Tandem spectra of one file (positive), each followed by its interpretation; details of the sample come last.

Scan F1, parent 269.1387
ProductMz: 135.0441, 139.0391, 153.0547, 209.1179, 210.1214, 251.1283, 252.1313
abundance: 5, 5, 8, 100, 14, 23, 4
The ion is C14H21O5+. Elutes at 6.3 min.
Peak formulas, by exact mass: 135.0441 C8H7O2+; 139.0391 C7H7O3+; 153.0547 C8H9O3+; 209.1179 C12H17O3+; 251.1283 C14H19O4+

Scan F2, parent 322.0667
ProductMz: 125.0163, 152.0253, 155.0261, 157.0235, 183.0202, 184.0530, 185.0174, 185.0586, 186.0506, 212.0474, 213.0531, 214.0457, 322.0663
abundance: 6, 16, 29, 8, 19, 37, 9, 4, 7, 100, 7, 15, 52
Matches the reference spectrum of Clopidogrel. Formula C16H16ClNO2S, ion [M+H]+, structure COC(=O)C(c1ccccc1Cl)N1CCc2sccc2C1. (Organic acids and derivatives / Carboxylic acids and derivatives). Elutes at 6.0 min.
Peak formulas, by exact mass: 125.0163 C7H6Cl+ chlorobenzyl; 155.0261 C8H8ClO+; 183.0202 C9H8ClO2+ (piece *C(C(=O)OC)c1ccccc1Cl); 184.0530 C9H11ClNO+; 212.0474 C10H11ClNO2+; 214.0457 C10H13ClNS+; 322.0663 C16H17ClNO2S+ precursor

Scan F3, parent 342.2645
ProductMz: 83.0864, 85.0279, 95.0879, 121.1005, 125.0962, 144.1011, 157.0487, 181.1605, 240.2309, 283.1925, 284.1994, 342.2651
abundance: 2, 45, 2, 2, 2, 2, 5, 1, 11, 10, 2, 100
acylcarnitine; CAR 12:1; C19H35NO4; [M+H]+. Elutes at 5.9 min.
Peak formulas, by exact mass: 83.0864 C6H11+; 85.0279 C4H5O2+; 121.1005 C9H13+; 125.0962 C8H13O+; 157.0487 C7H9O4+; 342.2651 C19H36NO4+ precursor

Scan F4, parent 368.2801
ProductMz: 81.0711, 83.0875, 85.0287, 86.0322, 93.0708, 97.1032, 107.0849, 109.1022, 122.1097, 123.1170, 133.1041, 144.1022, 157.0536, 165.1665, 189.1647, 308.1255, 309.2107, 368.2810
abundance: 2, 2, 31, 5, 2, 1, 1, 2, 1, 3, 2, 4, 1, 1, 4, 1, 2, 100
The ion is C21H38NO4+. Elutes at 6.4 min.
Peak formulas, by exact mass: 85.0287 C4H5O2+; 93.0708 C7H9+; 107.0849 C8H11+; 109.1022 C8H13+; 123.1170 C9H15+; 144.1022 C7H14NO2+; 189.1647 C14H21+; 368.2810 C21H38NO4+ precursor

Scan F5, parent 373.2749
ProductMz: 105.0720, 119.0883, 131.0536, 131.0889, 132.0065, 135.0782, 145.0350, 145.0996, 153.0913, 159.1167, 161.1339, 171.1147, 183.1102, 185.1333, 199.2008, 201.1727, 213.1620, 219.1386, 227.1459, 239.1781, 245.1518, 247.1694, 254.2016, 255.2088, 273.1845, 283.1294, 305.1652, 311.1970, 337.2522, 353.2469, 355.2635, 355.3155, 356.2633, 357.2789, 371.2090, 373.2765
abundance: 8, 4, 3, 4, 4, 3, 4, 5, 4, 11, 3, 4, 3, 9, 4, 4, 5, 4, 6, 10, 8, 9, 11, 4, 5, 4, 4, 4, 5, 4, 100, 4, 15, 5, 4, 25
The ion is C24H37O3+. Class: Steroids and steroid derivatives. Elutes at 6.0 min.
Peak formulas, by exact mass: 159.1167 C12H15+; 185.1333 C14H17+; 247.1694 C16H23O2+; 273.1845 C18H25O2+; 337.2522 C24H33O+; 355.2635 C24H35O2+; 373.2765 C24H37O3+ precursor

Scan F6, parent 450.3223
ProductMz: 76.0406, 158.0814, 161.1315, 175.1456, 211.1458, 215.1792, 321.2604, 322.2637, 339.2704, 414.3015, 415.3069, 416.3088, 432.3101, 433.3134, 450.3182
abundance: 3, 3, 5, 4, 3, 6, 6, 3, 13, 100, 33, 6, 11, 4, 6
[M+H]+ of C26H43NO5: Glycoursodeoxycholic acid, CC(CCC(=O)NCC(=O)O)C1CCC2C3C(O)CC4CC(O)CCC4(C)C3CCC12C, or an isomer much like it. Class: Steroids and steroid derivatives. Elutes at 6.2 min.
Peak formulas, by exact mass: 215.1792 C16H23+; 414.3015 C26H40NO3+; 432.3101 C26H42NO4+; 450.3182 C26H44NO5+ precursor

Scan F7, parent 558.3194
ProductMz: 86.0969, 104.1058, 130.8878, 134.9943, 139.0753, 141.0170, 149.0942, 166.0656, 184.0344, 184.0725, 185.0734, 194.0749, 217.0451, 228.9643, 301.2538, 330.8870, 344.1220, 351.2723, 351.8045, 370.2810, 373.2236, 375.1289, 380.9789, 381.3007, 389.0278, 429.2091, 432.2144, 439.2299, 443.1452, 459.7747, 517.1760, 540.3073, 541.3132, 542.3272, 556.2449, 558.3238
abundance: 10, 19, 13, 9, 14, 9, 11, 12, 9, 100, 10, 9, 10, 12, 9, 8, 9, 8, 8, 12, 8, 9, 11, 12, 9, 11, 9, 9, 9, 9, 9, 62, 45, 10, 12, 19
The ion is C28H49NO8P+. Elutes at 5.9 min.
Peak formulas, by exact mass: 86.0969 C5H12N+; 139.0753 C8H11O2+; 166.0656 C12H8N+; 184.0725 C5H15NO4P+; 301.2538 C21H33O+; 381.3007 C23H41O4+; 432.2144 C20H35NO7P+; 540.3073 C28H47NO7P+; 558.3238 C28H49NO8P+ precursor

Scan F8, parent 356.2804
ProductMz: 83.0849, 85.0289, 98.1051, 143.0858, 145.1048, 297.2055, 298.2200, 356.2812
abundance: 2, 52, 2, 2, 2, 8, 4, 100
The ion is C20H38NO4+. Class: Fatty Acyls. Elutes at 6.4 min.
Peak formulas, by exact mass: 83.0849 C6H11+; 85.0289 C4H5O2+; 297.2055 C17H29O4+; 356.2812 C20H38NO4+ precursor

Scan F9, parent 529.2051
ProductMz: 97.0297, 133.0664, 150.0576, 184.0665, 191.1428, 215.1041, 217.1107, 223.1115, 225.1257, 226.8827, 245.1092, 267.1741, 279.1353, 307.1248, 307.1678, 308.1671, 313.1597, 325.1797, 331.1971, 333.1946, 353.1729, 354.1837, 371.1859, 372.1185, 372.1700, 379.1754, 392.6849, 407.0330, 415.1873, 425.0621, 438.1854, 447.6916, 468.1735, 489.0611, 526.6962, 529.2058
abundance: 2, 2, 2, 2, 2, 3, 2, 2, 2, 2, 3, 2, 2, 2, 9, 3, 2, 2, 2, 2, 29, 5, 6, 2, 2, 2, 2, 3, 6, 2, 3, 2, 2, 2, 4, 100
The ion is C26H34NaO10+. Elutes at 5.9 min.
Peak formulas, by exact mass: 191.1428 C13H19O+; 215.1041 C12H16NaO2+; 223.1115 C16H15O+; 225.1257 C14H18NaO+; 267.1741 C19H23O+; 279.1353 C17H20NaO2+; 307.1678 C19H24NaO2+; 313.1597 C23H21O+; 325.1797 C21H25O3+; 353.1729 C20H26NaO4+; 354.1837 C22H26O4+•; 371.1859 C22H27O5+; 379.1754 C20H27O7+; 529.2058 C26H34NaO10+ precursor

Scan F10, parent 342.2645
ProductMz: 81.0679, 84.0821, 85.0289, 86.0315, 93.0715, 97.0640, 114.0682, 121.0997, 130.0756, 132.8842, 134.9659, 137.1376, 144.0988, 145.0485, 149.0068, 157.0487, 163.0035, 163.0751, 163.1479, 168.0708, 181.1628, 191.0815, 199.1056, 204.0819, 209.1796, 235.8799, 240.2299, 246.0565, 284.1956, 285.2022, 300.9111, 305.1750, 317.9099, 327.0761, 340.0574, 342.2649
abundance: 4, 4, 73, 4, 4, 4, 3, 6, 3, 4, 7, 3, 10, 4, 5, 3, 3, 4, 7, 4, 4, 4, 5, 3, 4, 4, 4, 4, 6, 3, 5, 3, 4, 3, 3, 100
The ion is C19H36NO4+. Class: Fatty Acyls. Elutes at 5.9 min.
Peak formulas, by exact mass: 85.0289 C4H5O2+; 97.0640 C6H9O+; 163.0751 C10H11O2+; 163.1479 C12H19+; 342.2649 C19H36NO4+ precursor

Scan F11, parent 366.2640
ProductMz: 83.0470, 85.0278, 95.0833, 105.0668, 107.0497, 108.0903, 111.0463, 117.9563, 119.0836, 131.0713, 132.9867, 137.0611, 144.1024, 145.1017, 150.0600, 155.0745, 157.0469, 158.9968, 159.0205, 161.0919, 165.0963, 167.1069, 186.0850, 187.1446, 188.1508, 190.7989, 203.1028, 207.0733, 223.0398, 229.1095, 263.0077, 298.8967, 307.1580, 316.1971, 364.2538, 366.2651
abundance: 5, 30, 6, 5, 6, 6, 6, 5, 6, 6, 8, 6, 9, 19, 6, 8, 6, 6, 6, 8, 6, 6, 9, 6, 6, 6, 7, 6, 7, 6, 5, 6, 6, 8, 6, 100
Lipid: CAR 14:3 (C21H35NO4, [M+H]+). Elutes at 5.9 min.
Peak formulas, by exact mass: 85.0278 C4H5O2+; 107.0497 C7H7O+; 131.0713 C6H11O3+; 144.1024 C7H14NO2+; 145.1017 C11H13+; 167.1069 C10H15O2+; 366.2651 C21H36NO4+ precursor

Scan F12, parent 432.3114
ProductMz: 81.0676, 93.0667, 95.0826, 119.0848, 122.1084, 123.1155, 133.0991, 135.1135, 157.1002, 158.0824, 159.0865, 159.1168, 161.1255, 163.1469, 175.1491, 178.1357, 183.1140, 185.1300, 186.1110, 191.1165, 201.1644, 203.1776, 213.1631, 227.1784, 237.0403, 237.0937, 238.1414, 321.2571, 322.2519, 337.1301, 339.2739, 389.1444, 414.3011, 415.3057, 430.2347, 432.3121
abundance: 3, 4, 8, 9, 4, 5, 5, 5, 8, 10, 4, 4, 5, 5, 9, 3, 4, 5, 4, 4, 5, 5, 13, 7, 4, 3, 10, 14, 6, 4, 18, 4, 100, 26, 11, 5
The ion is C26H42NO4+. Elutes at 6.1 min.
Peak formulas, by exact mass: 119.0848 C9H11+; 175.1491 C13H19+; 201.1644 C15H21+; 213.1631 C16H21+; 321.2571 C24H33+; 322.2519 C23H32N+; 414.3011 C26H40NO3+; 432.3121 C26H42NO4+ precursor

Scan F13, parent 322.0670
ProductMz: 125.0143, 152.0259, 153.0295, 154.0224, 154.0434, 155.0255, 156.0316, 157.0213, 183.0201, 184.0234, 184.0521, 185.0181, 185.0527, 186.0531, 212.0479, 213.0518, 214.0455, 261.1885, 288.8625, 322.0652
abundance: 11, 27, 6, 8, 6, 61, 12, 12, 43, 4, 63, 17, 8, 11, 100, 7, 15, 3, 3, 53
[M+H]+ of Clopidogrel (C16H16ClNO2S); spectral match. COC(=O)C(c1ccccc1Cl)N1CCc2sccc2C1. Elutes at 6.0 min.
Peak formulas, by exact mass: 152.0259 C8H7ClN+; 155.0255 C8H8ClO+; 183.0201 C9H8ClO2+ (piece *C(C(=O)OC)c1ccccc1Cl); 184.0521 C9H11ClNO+; 185.0181 C9H10ClS+; 212.0479 C10H11ClNO2+; 214.0455 C10H13ClNS+; 322.0652 C16H17ClNO2S+ precursor

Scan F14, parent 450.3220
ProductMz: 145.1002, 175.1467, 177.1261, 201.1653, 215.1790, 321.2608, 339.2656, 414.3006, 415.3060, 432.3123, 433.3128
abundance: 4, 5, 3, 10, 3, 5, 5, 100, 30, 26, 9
C26H43NO5, seen as [M+H]+. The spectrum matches Glycoursodeoxycholic acid, OC(=O)CNC(=O)CCC(C)C1CCC2C3C(O)CC4CC(O)CCC4(C)C3CCC12C (MSI level 2). Belongs to Steroids and steroid derivatives. Elutes at 6.2 min.
Peak formulas, by exact mass: 215.1790 C16H23+; 414.3006 C26H40NO3+; 432.3123 C26H42NO4+

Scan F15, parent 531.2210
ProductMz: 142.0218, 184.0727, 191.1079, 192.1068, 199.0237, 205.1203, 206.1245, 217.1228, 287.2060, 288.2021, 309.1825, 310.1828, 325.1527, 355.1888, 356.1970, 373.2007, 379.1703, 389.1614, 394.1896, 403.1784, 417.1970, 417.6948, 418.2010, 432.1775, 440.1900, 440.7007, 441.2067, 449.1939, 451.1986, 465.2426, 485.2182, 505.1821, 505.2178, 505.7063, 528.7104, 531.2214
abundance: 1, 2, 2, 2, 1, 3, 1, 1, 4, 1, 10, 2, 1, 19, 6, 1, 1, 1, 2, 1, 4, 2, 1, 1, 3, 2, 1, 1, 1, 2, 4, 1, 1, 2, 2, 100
The ion is C26H36NaO10+. Elutes at 6.4 min.
Peak formulas, by exact mass: 199.0237 C8H7O6+; 205.1203 C11H18NaO2+; 217.1228 C14H17O2+; 309.1825 C19H26NaO2+; 355.1888 C20H28NaO4+; 356.1970 C20H29NaO4+•; 373.2007 C22H29O5+; 389.1614 C21H25O7+; 451.1986 C23H31O9+; 531.2214 C26H36NaO10+ precursor

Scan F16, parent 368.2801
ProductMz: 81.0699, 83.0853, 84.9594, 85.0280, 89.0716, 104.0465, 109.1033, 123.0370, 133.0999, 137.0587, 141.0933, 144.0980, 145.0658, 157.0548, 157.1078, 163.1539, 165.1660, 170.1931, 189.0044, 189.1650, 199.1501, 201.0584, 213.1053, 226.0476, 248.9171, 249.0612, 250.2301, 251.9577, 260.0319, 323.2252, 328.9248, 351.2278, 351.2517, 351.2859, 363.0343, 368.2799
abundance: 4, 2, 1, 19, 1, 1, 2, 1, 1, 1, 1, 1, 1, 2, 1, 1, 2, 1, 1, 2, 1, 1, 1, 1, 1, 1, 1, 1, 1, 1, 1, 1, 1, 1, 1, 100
The ion is C21H38NO4+. Class: Fatty Acyls. Elutes at 6.4 min.
Peak formulas, by exact mass: 81.0699 C6H9+; 83.0853 C6H11+; 85.0280 C4H5O2+; 145.0658 C10H9O+; 189.1650 C14H21+; 368.2799 C21H38NO4+ precursor

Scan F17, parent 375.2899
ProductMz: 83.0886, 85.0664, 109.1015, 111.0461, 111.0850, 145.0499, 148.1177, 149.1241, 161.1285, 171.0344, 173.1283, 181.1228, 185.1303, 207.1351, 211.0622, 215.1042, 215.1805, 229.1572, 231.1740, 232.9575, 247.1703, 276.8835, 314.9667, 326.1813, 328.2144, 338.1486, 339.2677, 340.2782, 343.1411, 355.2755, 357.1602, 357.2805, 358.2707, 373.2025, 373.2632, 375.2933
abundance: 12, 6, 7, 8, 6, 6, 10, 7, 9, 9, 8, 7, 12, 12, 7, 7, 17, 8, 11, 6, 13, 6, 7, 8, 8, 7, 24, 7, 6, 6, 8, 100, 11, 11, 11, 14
The ion is C24H39O3+. Class: Steroids and steroid derivatives. Elutes at 6.1 min.
Peak formulas, by exact mass: 109.1015 C8H13+; 181.1228 C11H17O2+; 215.1805 C16H23+; 231.1740 C16H23O+; 247.1703 C16H23O2+; 339.2677 C24H35O+; 357.2805 C24H37O2+; 375.2933 C24H39O3+ precursor

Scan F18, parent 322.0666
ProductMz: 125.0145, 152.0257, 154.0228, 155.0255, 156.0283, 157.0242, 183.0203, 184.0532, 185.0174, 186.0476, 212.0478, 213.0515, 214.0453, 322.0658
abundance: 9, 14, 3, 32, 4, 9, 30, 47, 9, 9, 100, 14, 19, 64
[M+H]+ of Clopidogrel (C16H16ClNO2S); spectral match. COC(=O)C(c1ccccc1Cl)N1CCc2sccc2C1. Compound class: Organic acids and derivatives / Carboxylic acids and derivatives. Elutes at 6.0 min.
Peak formulas, by exact mass: 125.0145 C7H6Cl+ chlorobenzyl; 152.0257 C8H7ClN+; 155.0255 C8H8ClO+; 183.0203 C9H8ClO2+ (piece *C(C(=O)OC)c1ccccc1Cl); 184.0532 C9H11ClNO+; 212.0478 C10H11ClNO2+; 214.0453 C10H13ClNS+; 322.0658 C16H17ClNO2S+ precursor

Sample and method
Source: Homo sapiens
Mass spectrometer: maXis 4G
Preparation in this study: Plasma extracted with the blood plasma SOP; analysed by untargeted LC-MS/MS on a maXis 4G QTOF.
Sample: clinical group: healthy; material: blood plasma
Title: Nobel twin study blood plasma
MassIVE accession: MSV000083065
